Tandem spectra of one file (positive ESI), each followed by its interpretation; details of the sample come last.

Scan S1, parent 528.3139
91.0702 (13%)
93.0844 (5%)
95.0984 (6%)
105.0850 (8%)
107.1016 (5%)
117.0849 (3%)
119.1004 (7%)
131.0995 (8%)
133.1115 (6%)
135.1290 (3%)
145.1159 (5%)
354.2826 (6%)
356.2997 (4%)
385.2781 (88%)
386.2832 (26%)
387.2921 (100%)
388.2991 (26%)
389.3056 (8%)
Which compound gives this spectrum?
Level 3: LPE 22:5 | C27H46NO7P | [M+H]+. Double-bond position and branching are not determined. Observed at 3.4 min.
Annotated peaks: 389.3056 C25H41O3+ (loss of C2H6NO4P); 388.2991 C21H43NO3P+ (loss of C6H4O4); 387.2921 C25H39O3+ (loss of C2H8NO4P); 385.2781 C25H37O3+ (loss of C2H10NO4P); 354.2826 C24H36NO+ (loss of C3H11O6P)

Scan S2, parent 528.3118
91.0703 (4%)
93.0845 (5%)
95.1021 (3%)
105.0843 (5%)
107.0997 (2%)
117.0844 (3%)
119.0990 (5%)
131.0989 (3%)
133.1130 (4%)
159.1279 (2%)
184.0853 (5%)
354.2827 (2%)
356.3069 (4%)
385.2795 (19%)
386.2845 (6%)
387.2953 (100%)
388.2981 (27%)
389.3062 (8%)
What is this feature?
Fragments are those of a lysophosphatidylethanolamine. Mass fits LPE 22:5, C27H46NO7P, as [M+H]+. Observed at 3.6 min.
Annotated peaks: 389.3062 C25H41O3+ (loss of C2H6NO4P)

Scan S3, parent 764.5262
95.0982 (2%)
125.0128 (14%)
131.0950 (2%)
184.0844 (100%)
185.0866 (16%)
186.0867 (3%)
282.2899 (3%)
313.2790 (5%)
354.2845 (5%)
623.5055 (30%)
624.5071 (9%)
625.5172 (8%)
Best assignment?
Fragments are those of a phosphatidylethanolamine. Mass fits PE 38:6, C43H74NO8P, as [M+H]+. Observed at 7.6 min.
Annotated peaks: 623.5055 C41H67O4+ (loss of C2H8NO4P)

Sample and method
Organism or sample type: Mus musculus
Mass spectrometer: micrOTOF-Q II
Preparation in this study: Heart tissue extracted into aqueous and organic phases; analysed by LC-MS on a micrOTOF-Q II.
Strain: C3H/HeJ
Extract: organic
Material: heart tissue
Treatment: infected with Trypanosoma cruzi
Project: Determinants of Chagas disease progression
Keywords: Chagas disease, Trypanosoma cruzi, heart, cardiac, GNPS, mouse
